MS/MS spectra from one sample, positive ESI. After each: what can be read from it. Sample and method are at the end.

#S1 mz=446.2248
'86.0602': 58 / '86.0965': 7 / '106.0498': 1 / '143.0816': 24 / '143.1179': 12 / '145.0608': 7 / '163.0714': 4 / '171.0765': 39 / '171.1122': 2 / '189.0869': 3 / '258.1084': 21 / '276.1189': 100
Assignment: Likely formula C18H31N5O8 ([M+H]+, ion C18H32N5O8+). Estimated probability 0.99. RT 0.7 min.
Possible structures for C18H31N5O8 [M+H]+ (probability): CC(C)CC(NC(=O)CN)C(=O)N1CC(O)CC1C(=O)NCC(=O)NC(CO)C(=O)O (in silico), p=7%; CCC(C)C(NC(=O)CN)C(=O)N1CC(O)CC1C(=O)NCC(=O)NC(CO)C(=O)O (in silico), p=4%; none of these, p=89%
Assigned peaks: 276.1189 = C10H18N3O6+; 258.1084 = C10H16N3O5+; 171.0765 = C7H11N2O3+; 145.0608 = C5H9N2O3+; 143.1179 = C7H15N2O+; 143.0816 = C6H11N2O2+; 86.0965 = C5H12N+; 86.0602 = C4H8NO+

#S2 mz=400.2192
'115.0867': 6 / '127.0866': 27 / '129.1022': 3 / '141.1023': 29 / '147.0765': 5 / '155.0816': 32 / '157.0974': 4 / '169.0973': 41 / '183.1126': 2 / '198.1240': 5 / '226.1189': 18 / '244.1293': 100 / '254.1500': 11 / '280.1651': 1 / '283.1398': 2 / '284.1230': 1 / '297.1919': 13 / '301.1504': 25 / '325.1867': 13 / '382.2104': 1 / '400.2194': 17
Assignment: Likely formula C17H29N5O6 ([M+H]+, ion C17H30N5O6+). Estimated probability 1.00. RT 0.6 min.
Possible structures for C17H29N5O6 [M+H]+ (probability): CC(NC(=O)C1CCCN1C(=O)CNC(=O)C(N)C(C)C)C(=O)NCC(=O)O (in silico), p=23%; none of these, p=77%
Assigned peaks: 400.2194 = C17H30N5O6+ (precursor); 325.1867 = C15H25N4O4+ loss of C2H5NO2; 301.1504 = C12H21N4O5+ loss of C5H9NO; 297.1919 = C14H25N4O3+; 254.1500 = C12H20N3O3+; 244.1293 = C10H18N3O4+; 226.1189 = C10H16N3O3+; 198.1240 = C9H16N3O2+; 169.0973 = C8H13N2O2+; 157.0974 = C7H13N2O2+; 155.0816 = C7H11N2O2+; 147.0765 = C5H11N2O3+; 141.1023 = C7H13N2O+; 127.0866 = C6H11N2O+; 115.0867 = C5H11N2O+

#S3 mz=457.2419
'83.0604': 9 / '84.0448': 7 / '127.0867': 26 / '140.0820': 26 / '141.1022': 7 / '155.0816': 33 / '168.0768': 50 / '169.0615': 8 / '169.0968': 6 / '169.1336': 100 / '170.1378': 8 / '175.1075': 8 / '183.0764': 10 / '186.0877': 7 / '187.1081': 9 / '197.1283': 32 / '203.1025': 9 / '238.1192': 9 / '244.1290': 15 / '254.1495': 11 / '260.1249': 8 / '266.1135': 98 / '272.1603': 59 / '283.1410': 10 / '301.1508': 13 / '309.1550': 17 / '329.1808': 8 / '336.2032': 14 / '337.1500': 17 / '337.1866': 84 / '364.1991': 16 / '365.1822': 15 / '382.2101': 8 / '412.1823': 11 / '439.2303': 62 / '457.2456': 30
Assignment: Likely formula C19H32N6O7 ([M+H]+, ion C19H33N6O7+). Estimated probability 0.94. RT 0.6 min.
Possible structures for C19H32N6O7 [M+H]+ (probability): CC(C)C(NC(=O)C1CCCN1C(=O)CNC(=O)C(N)CCC(N)=O)C(=O)NCC(=O)O (in silico), p=16%; none of these, p=84%
Assigned peaks: 457.2456 = C19H33N6O7+ (precursor); 439.2303 = C19H31N6O6+ loss of H2O; 412.1823 = C17H26N5O7+ loss of C2H7N; 365.1822 = C17H25N4O5+ loss of C2H8N2O2; 364.1991 = C17H26N5O4+ loss of C2H7NO3; 337.1866 = C16H25N4O4+; 337.1500 = C15H21N4O5+; 336.2032 = C16H26N5O3+; 329.1808 = C14H25N4O5+; 309.1550 = C14H21N4O4+; 301.1508 = C12H21N4O5+; 283.1410 = C12H19N4O4+; 272.1603 = C12H22N3O4+; 266.1135 = C12H16N3O4+; 260.1249 = C10H18N3O5+; 254.1495 = C12H20N3O3+; 244.1290 = C10H18N3O4+; 238.1192 = C11H16N3O3+; 203.1025 = C8H15N2O4+; 197.1283 = C10H17N2O2+; 187.1081 = C8H15N2O3+; 186.0877 = C7H12N3O3+; 183.0764 = C8H11N2O3+; 175.1075 = C7H15N2O3+; 169.1336 = C9H17N2O+; 169.0968 = C8H13N2O2+; 169.0615 = C7H9N2O3+; 168.0768 = C7H10N3O2+; 155.0816 = C7H11N2O2+; 141.1022 = C7H13N2O+; 140.0820 = C6H10N3O+; 127.0867 = C6H11N2O+; 84.0448 = C4H6NO+; 83.0604 = C4H7N2+

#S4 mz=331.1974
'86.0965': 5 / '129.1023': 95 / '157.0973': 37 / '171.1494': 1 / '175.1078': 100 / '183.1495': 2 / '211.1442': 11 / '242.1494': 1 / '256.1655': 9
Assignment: Likely formula C14H26N4O5 ([M+H]+, ion C14H27N4O5+). Estimated probability 0.99. RT 0.7 min.
Possible structures for C14H26N4O5 [M+H]+ (probability): CC(C)C(NC(=O)CN)C(=O)NC(C(=O)NCC(=O)O)C(C)C (in silico), p=15%; none of these, p=85%
Assigned peaks: 256.1655 = C12H22N3O3+ loss of C2H5NO2; 211.1442 = C11H19N2O2+; 175.1078 = C7H15N2O3+; 157.0973 = C7H13N2O2+; 129.1023 = C6H13N2O+; 86.0965 = C5H12N+

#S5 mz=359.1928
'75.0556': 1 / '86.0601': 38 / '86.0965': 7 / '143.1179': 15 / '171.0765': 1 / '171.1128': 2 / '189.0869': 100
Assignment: Likely formula C15H26N4O6 ([M+H]+, ion C15H27N4O6+). Estimated probability 1.00. RT 0.6 min.
Possible structures for C15H26N4O6 [M+H]+ (probability): CC(C)CC(NC(=O)CN)C(=O)N1CC(O)CC1C(=O)NCC(=O)O (in silico), p=10%; CCC(C)C(NC(=O)CN)C(=O)N1CC(O)CC1C(=O)NCC(=O)O (in silico), p=4%; none of these, p=86%
Assigned peaks: 189.0869 = C7H13N2O4+; 143.1179 = C7H15N2O+; 86.0965 = C5H12N+; 86.0601 = C4H8NO+

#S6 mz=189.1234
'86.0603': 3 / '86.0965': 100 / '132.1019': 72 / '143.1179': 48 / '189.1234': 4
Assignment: Likely formula C8H16N2O3 ([M+H]+, ion C8H17N2O3+). Likely class: Carboxylic acids and derivatives. Estimated probability 0.98. RT 0.7 min.
Possible structures for C8H16N2O3 [M+H]+ (probability): Gly-Ile, CCC(C)C(NC(=O)CN)C(=O)O, p=16%; Gly-Leu, CC(C)CC(NC(=O)CN)C(=O)O, p=12%; none of these, p=72%
Assigned peaks: 189.1234 = C8H17N2O3+ (precursor); 143.1179 = C7H15N2O+ loss of CH2O2; 132.1019 = C6H14NO2+ loss of C2H3NO; 86.0965 = C5H12N+

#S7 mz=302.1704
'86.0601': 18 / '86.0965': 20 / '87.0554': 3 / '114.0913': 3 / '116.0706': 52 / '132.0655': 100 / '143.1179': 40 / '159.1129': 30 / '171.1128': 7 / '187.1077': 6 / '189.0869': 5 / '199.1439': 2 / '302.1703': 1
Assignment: Likely formula C13H23N3O5 ([M+H]+, ion C13H24N3O5+). Estimated probability 0.97. RT 0.6 min.
Possible structures for C13H23N3O5 [M+H]+ (probability): CC(C)CC(NC(=O)CN)C(=O)N1CC(O)CC1C(=O)O, p=27%; CCC(C)C(NC(=O)CN)C(=O)N1CC(O)CC1C(=O)O (in silico), p=6%; none of these, p=67%
Assigned peaks: 302.1703 = C13H24N3O5+ (precursor); 189.0869 = C7H13N2O4+; 187.1077 = C8H15N2O3+; 171.1128 = C8H15N2O2+; 159.1129 = C7H15N2O2+; 143.1179 = C7H15N2O+; 132.0655 = C5H10NO3+; 116.0706 = C5H10NO2+; 86.0965 = C5H12N+; 86.0601 = C4H8NO+

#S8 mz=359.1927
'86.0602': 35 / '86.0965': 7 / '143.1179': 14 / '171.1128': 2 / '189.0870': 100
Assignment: Likely formula C15H26N4O6 ([M+H]+, ion C15H27N4O6+). Estimated probability 1.00. RT 0.7 min.
Possible structures for C15H26N4O6 [M+H]+ (probability): CC(C)CC(NC(=O)CN)C(=O)N1CC(O)CC1C(=O)NCC(=O)O (in silico), p=10%; CCC(C)C(NC(=O)CN)C(=O)N1CC(O)CC1C(=O)NCC(=O)O (in silico), p=4%; none of these, p=86%
Assigned peaks: 189.0870 = C7H13N2O4+; 143.1179 = C7H15N2O+; 86.0965 = C5H12N+; 86.0602 = C4H8NO+

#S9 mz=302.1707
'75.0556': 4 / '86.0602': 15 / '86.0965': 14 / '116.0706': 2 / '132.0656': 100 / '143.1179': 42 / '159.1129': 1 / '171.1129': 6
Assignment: Likely formula C13H23N3O5 ([M+H]+, ion C13H24N3O5+). Likely class: Carboxylic acids and derivatives. Estimated probability 1.00. RT 0.7 min.
Possible structures for C13H23N3O5 [M+H]+ (probability): CC(C)CC(NC(=O)CN)C(=O)N1CC(O)CC1C(=O)O, p=27%; CCC(C)C(NC(=O)CN)C(=O)N1CC(O)CC1C(=O)O (in silico), p=6%; none of these, p=67%
Assigned peaks: 171.1129 = C8H15N2O2+; 143.1179 = C7H15N2O+; 132.0656 = C5H10NO3+; 86.0965 = C5H12N+; 86.0602 = C4H8NO+; 75.0556 = C2H7N2O+

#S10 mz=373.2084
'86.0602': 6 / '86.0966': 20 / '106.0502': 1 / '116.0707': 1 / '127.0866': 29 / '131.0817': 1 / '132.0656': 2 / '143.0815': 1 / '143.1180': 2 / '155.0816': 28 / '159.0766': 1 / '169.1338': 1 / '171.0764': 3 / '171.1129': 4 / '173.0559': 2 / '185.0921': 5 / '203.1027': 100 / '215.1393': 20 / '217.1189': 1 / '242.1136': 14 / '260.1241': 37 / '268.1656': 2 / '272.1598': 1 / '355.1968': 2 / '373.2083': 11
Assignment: Likely formula C16H28N4O6 ([M+H]+, ion C16H29N4O6+). Likely class: Polypeptides. Estimated probability 0.99. RT 0.7 min.
Possible structures for C16H28N4O6 [M+H]+ (probability): CCC(C)C(N)C(=O)NCC(=O)N1CCCC1C(=O)NC(CO)C(=O)O (in silico), p=8%; CC(C)CC(N)C(=O)NCC(=O)N1CCCC1C(=O)NC(CO)C(=O)O (in silico), p=8%; none of these, p=84%
Assigned peaks: 373.2083 = C16H29N4O6+ (precursor); 260.1241 = C10H18N3O5+; 242.1136 = C10H16N3O4+; 215.1393 = C10H19N2O3+; 203.1027 = C8H15N2O4+; 185.0921 = C8H13N2O3+; 155.0816 = C7H11N2O2+; 127.0866 = C6H11N2O+; 86.0966 = C5H12N+; 86.0602 = C4H8NO+

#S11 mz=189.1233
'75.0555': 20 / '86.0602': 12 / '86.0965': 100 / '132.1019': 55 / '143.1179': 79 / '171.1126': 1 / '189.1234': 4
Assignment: Likely formula C8H16N2O3 ([M+H]+, ion C8H17N2O3+). Estimated probability 0.97. RT 0.6 min.
Possible structures for C8H16N2O3 [M+H]+ (probability): Gly-Ile, CCC(C)C(NC(=O)CN)C(=O)O, p=15%; Gly-Leu, CC(C)CC(NC(=O)CN)C(=O)O, p=12%; none of these, p=73%
Assigned peaks: 189.1234 = C8H17N2O3+ (precursor); 143.1179 = C7H15N2O+ loss of CH2O2; 132.1019 = C6H14NO2+ loss of C2H3NO; 86.0965 = C5H12N+; 86.0602 = C4H8NO+; 75.0555 = C2H7N2O+

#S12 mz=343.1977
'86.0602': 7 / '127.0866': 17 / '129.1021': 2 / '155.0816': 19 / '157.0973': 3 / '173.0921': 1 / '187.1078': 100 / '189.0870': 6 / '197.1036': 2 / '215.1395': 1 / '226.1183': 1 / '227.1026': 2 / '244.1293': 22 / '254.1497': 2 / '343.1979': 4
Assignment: Likely formula C15H26N4O5 ([M+H]+, ion C15H27N4O5+). Estimated probability 0.99. RT 0.6 min.
Possible structures for C15H26N4O5 [M+H]+ (probability): CC(NC(=O)C1CCCN1C(=O)CNC(=O)C(N)C(C)C)C(=O)O (in silico), p=22%; none of these, p=78%
Assigned peaks: 343.1979 = C15H27N4O5+ (precursor); 244.1293 = C10H18N3O4+ loss of C5H9NO; 189.0870 = C7H13N2O4+; 187.1078 = C8H15N2O3+; 155.0816 = C7H11N2O2+; 127.0866 = C6H11N2O+; 86.0602 = C4H8NO+

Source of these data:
Species: Pseudomonas sp. 1606
Mass spectrometer: Q Exactive
Preparation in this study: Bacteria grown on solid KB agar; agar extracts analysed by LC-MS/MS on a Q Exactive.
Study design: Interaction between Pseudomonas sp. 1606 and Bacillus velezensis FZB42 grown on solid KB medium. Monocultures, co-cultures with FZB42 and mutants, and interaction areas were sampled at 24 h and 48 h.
Time: 48 h
Study: Pseud Bac interaction
